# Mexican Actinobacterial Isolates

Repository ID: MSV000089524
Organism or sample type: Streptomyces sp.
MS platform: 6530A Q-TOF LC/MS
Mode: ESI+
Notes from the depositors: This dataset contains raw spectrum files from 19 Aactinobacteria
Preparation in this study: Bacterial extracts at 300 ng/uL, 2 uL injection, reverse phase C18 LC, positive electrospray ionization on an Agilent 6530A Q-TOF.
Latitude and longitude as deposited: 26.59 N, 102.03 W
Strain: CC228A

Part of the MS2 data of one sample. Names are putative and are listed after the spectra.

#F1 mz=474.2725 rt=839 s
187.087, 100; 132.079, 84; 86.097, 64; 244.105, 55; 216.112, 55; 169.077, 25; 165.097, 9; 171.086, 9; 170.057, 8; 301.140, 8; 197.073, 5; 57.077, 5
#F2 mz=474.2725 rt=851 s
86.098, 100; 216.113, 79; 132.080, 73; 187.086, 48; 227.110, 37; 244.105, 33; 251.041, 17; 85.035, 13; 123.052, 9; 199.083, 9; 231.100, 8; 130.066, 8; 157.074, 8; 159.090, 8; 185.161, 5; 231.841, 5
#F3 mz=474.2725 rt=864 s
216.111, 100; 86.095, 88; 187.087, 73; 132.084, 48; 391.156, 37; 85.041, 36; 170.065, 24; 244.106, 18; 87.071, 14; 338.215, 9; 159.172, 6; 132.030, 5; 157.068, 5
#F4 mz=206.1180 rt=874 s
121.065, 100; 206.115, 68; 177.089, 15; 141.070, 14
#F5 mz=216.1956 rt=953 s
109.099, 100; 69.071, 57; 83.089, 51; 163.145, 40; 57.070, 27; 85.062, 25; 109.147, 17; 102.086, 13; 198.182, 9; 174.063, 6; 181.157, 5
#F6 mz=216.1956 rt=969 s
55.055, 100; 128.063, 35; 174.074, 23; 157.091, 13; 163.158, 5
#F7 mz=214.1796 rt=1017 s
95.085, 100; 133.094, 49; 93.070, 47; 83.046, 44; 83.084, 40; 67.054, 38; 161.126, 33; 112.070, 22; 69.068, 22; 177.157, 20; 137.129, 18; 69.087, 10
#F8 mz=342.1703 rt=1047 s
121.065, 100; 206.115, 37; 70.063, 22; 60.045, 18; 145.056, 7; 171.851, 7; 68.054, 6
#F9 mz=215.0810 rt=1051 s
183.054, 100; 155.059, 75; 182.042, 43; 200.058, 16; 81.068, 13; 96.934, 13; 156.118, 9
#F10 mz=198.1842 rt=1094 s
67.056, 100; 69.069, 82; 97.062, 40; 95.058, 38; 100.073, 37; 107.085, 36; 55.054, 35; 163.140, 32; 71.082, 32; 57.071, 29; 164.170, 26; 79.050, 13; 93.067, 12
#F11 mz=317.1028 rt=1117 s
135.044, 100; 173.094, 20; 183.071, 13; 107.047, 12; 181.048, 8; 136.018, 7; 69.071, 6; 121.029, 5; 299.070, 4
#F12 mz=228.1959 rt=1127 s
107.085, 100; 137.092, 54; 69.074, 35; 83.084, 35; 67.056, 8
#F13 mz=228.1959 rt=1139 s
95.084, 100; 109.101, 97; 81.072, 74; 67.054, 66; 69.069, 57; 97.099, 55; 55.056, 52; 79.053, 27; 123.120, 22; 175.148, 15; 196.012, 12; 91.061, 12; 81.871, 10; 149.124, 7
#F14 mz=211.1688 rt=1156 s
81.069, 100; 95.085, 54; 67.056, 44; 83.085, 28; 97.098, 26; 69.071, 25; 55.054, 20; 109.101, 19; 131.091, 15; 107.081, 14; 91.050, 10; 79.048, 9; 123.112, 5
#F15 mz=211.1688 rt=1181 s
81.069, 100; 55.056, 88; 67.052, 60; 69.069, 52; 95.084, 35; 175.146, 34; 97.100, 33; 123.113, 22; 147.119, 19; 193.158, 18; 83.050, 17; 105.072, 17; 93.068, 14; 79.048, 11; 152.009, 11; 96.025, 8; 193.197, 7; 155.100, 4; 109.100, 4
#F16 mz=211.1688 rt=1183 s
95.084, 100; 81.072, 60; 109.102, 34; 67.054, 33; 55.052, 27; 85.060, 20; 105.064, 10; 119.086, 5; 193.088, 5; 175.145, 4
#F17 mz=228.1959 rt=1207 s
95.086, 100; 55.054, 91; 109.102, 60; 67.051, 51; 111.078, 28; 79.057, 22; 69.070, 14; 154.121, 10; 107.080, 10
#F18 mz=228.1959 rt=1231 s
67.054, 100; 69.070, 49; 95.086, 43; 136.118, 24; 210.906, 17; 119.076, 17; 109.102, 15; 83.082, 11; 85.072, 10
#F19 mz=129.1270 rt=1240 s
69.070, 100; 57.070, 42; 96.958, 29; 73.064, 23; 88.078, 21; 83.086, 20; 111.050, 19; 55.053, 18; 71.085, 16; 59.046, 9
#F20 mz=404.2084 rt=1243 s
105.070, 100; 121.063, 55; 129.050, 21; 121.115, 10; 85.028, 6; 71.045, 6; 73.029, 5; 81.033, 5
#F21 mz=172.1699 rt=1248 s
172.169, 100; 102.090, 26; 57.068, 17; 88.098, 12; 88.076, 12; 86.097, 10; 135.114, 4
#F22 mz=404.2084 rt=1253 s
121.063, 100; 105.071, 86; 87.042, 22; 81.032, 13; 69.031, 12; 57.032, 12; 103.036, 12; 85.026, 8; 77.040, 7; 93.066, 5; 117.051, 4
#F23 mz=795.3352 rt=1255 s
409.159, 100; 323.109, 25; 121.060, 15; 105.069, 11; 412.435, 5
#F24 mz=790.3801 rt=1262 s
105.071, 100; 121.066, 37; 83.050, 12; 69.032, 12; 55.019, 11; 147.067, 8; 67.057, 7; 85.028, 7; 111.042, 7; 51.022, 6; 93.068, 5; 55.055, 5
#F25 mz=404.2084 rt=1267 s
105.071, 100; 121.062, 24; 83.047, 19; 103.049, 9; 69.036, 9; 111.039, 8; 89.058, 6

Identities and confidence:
F1 (474.2725): Likely formula C24H35N5O5 ([M+H]+, ion C24H36N5O5+). Likely class: Polypeptides.
Fragment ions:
  86.097: C5H12N+
  132.079: C9H10N+
  165.097: C4H13N4O3+
  169.077: C11H9N2+
  171.086: C6H11N4O2+
  187.087: C11H11N2O+
  197.073: C12H9N2O+
  216.112: C12H14N3O+
  244.105: C8H14N5O4+
  301.140: C18H21O4+ (loss of C6H15N5O)
Possible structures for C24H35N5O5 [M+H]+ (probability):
  CC(C)CC(NC(=O)C(Cc1c[nH]c2ccccc12)NC(=O)CN)C(=O)NC(C(=O)O)C(C)C (in silico): 0.10
  CCC(C)C(NC(=O)C(Cc1c[nH]c2ccccc12)NC(=O)CN)C(=O)NC(C(=O)O)C(C)C (in silico): 0.03
  not listed: 0.87
F2 (474.2725): The ion is C24H36N5O5+. Likely class: Polypeptides.
Fragment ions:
  86.098: C5H12N+
  130.066: C9H8N+
  132.080: C9H10N+
  187.086: C11H11N2O+
  199.083: C7H11N4O3+
  216.113: C12H14N3O+
  251.041: C9H7N4O5+
F3 (474.2725): Likely formula C24H35N5O5 ([M+H]+, ion C24H36N5O5+). Likely class: Polypeptides.
Fragment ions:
  85.041: C3H5N2O+
  86.095: C5H12N+
  187.087: C11H11N2O+
Possible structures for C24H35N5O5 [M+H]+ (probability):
  CC(C)CC(NC(=O)C(Cc1c[nH]c2ccccc12)NC(=O)CN)C(=O)NC(C(=O)O)C(C)C (in silico): 0.10
  CCC(C)C(NC(=O)C(Cc1c[nH]c2ccccc12)NC(=O)CN)C(=O)NC(C(=O)O)C(C)C (in silico): 0.03
  not listed: 0.87
F4 (206.1180): The ion is C12H16NO2+.
Fragment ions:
  121.065: C8H9O+ (loss of C4H7NO)
  141.070: C11H9+ (loss of CH7NO2)
  206.115: C12H16NO2+ precursor
F5 (216.1956): The ion is C12H26NO2+.
Fragment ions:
  57.070: C4H9+ (loss of C8H17NO2)
  69.071: C5H9+ (loss of C7H17NO2)
  109.099: C8H13+ (loss of C4H13NO2)
  181.157: C12H21O+ (loss of H2O + NH3)
F6 (216.1956): The ion is C12H26NO2+.
Fragment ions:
  55.055: C4H7+ (loss of C8H19NO2)
F7 (214.1796): The ion is C12H24NO2+.
Fragment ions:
  67.054: C5H7+ (loss of C7H17NO2)
  83.084: C6H11+ (loss of C6H13NO2)
  93.070: C7H9+ (loss of C5H15NO2)
  95.085: C7H11+ (loss of C5H13NO2)
F8 (342.1703): The ion is C20H24NO4+.
Fragment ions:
  60.045: C2H6NO+
  121.065: C8H9O+
F9 (215.0810): Likely formula C12H10N2O2 ([M+H]+, ion C12H11N2O2+).
Fragment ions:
  155.059: C10H7N2+ (loss of C2H4O2)
  183.054: C11H7N2O+ (loss of CH4O)
F10 (198.1842): The ion is C12H24NO+.
Fragment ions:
  55.054: C4H7+ (loss of C8H17NO)
  57.071: C4H9+ (loss of C8H15NO)
  67.056: C5H7+ (loss of C7H17NO)
  69.069: C5H9+ (loss of C7H15NO)
  107.085: C8H11+ (loss of C4H13NO)
F11 (317.1028): Likely formula C17H16O6 ([M+H]+, ion C17H17O6+).
Fragment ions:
  69.071: C5H9+
  121.029: C7H5O2+ (loss of C10H12O4)
  135.044: C8H7O2+ (loss of C9H10O4)
  181.048: C9H9O4+ (loss of C8H8O2)
Possible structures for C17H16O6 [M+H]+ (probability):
  COc1cccc(C(=O)Oc2c(OC)cc(C=O)cc2OC)c1: 0.28
  (4-formyl-2,6-dimethoxyphenyl) 4-methoxybenzoate, COc1ccc(C(=O)Oc2c(OC)cc(C=O)cc2OC)cc1: 0.06
  not listed: 0.66
F12 (228.1959): The ion is C13H26NO2+.
Fragment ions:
  67.056: C5H7+ (loss of C8H19NO2)
  83.084: C6H11+ (loss of C7H15NO2)
  107.085: C8H11+ (loss of C5H15NO2)
F13 (228.1959): The ion is C13H26NO2+.
Fragment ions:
  67.054: C5H7+ (loss of C8H19NO2)
  69.069: C5H9+ (loss of C8H17NO2)
  79.053: C6H7+ (loss of C7H19NO2)
  81.072: C6H9+ (loss of C7H17NO2)
  95.084: C7H11+ (loss of C6H15NO2)
  109.101: C8H13+ (loss of C5H13NO2)
  175.148: C13H19+ (loss of 2 H2O + NH3)
F14 (211.1688): The ion is C13H23O2+.
Fragment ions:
  55.054: C4H7+ (loss of C9H16O2)
  67.056: C5H7+ (loss of C8H16O2)
  69.071: C5H9+ (loss of C8H14O2)
  81.069: C6H9+ (loss of C7H14O2)
  83.085: C6H11+ (loss of C7H12O2)
  95.085: C7H11+ (loss of C6H12O2)
  109.101: C8H13+ (loss of C5H10O2)
F15 (211.1688): The ion is C13H23O2+.
Fragment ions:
  55.056: C4H7+ (loss of C9H16O2)
  69.069: C5H9+ (loss of C8H14O2)
  81.069: C6H9+ (loss of C7H14O2)
  83.050: C5H7O+ (loss of C8H16O)
  95.084: C7H11+ (loss of C6H12O2)
  97.100: C7H13+ (loss of C6H10O2)
  109.100: C8H13+ (loss of C5H10O2)
  147.119: C11H15+ (loss of C2H8O2)
  193.158: C13H21O+ (loss of H2O)
F16 (211.1688): Likely formula C13H22O2 ([M+H]+, ion C13H23O2+).
Fragment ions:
  67.054: C5H7+ (loss of C8H16O2)
  81.072: C6H9+ (loss of C7H14O2)
  95.084: C7H11+ (loss of C6H12O2)
  109.102: C8H13+ (loss of C5H10O2)
F17 (228.1959): The ion is C13H26NO2+.
Fragment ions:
  55.054: C4H7+ (loss of C9H19NO2)
  69.070: C5H9+ (loss of C8H17NO2)
  95.086: C7H11+ (loss of C6H15NO2)
  109.102: C8H13+ (loss of C5H13NO2)
  154.121: C9H16NO+ (loss of C4H10O)
F18 (228.1959): The ion is C13H26NO2+.
Fragment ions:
  67.054: C5H7+ (loss of C8H19NO2)
  69.070: C5H9+ (loss of C8H17NO2)
  95.086: C7H11+ (loss of C6H15NO2)
  109.102: C8H13+ (loss of C5H13NO2)
F19 (129.1270): Likely formula C8H16O ([M+H]+, ion C8H17O+).
Fragment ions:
  55.053: C4H7+ (loss of C4H10O)
  57.070: C4H9+ (loss of C4H8O)
  69.070: C5H9+ (loss of C3H8O)
  71.085: C5H11+ (loss of C3H6O)
  73.064: C4H9O+ (loss of C4H8)
  83.086: C6H11+ (loss of C2H6O)
Possible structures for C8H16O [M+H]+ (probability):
  Octanal, CCCCCCCC=O: 0.49
  2-Ethylhexanal, CCCCC(C=O)CC: 0.14
  CC(C)=CCCC(C)O: 0.07
  not listed: 0.30
F20 (404.2084): Likely formula C22H26O6 ([M+NH4]+, ion C22H30NO6+).
Fragment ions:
  73.029: C3H5O2+
  81.033: C5H5O+
  85.028: C4H5O2+
  105.070: C8H9+
  121.063: C8H9O+
Possible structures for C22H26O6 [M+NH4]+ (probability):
  Cc1ccc(C2OC3COC(c4ccc(C)cc4)OC3C(C(O)CO)O2)cc1: 0.28
  Cc1ccc(C2OCC(C(O)C(O)C3COC(c4ccc(C)cc4)O3)O2)cc1: 0.09
  Cc1ccccc1C1OC2COC(c3ccccc3C)OC2C(C(O)CO)O1: 0.04
  Cc1ccc(C2OCC(C3OC(c4ccc(C)cc4)OC3C(O)CO)O2)cc1: 0.03
  not listed: 0.56
F21 (172.1699): Likely formula C10H21NO ([M+H]+, ion C10H22NO+).
Fragment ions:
  86.097: C5H12N+ (loss of C5H10O)
  88.076: C4H10NO+ (loss of C6H12)
  102.090: C5H12NO+ (loss of C5H10)
  172.169: C10H22NO+ precursor
Possible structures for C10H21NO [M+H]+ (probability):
  Decanamide, CCCCCCCCCC(N)=O: 0.26
  not listed: 0.74
F22 (404.2084): Likely formula C22H26O6 ([M+NH4]+, ion C22H30NO6+).
Fragment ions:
  57.032: C3H5O+
  77.040: C6H5+
  81.032: C5H5O+
  105.071: C8H9+
  121.063: C8H9O+
Possible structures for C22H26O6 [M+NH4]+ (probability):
  Cc1ccc(C2OC3COC(c4ccc(C)cc4)OC3C(C(O)CO)O2)cc1: 0.28
  Cc1ccc(C2OCC(C(O)C(O)C3COC(c4ccc(C)cc4)O3)O2)cc1: 0.09
  Cc1ccccc1C1OC2COC(c3ccccc3C)OC2C(C(O)CO)O1: 0.04
  Cc1ccc(C2OCC(C3OC(c4ccc(C)cc4)OC3C(O)CO)O2)cc1: 0.03
  not listed: 0.56
F23 (795.3352): Likely formula C22H26O6 ([2M+Na]+, ion C44H52NaO12+). Another ion of the same compound would help confirm this.
F24 (790.3801): Likely formula C22H26O6 ([2M+NH4]+, ion C44H56NO12+). Another ion of the same compound would help confirm this.
Fragment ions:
  51.022: C4H3+
  55.019: C3H3O+
  55.055: C4H7+
  69.032: C4H5O+
  83.050: C5H7O+
  85.028: C4H5O2+
  93.068: C7H9+
  105.071: C8H9+
  111.042: C6H7O2+
  121.066: C8H9O+
  147.067: C6H11O4+
F25 (404.2084): Likely formula C22H26O6 ([M+NH4]+, ion C22H30NO6+).
Fragment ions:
  83.047: C5H7O+
  105.071: C8H9+
Possible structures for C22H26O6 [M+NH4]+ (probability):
  Cc1ccc(C2OC3COC(c4ccc(C)cc4)OC3C(C(O)CO)O2)cc1: 0.27
  Cc1ccc(C2OCC(C(O)C(O)C3COC(c4ccc(C)cc4)O3)O2)cc1: 0.09
  Cc1ccccc1C1OC2COC(c3ccccc3C)OC2C(C(O)CO)O1: 0.04
  Cc1ccc(C2OCC(C3OC(c4ccc(C)cc4)OC3C(O)CO)O2)cc1: 0.03
  not listed: 0.57
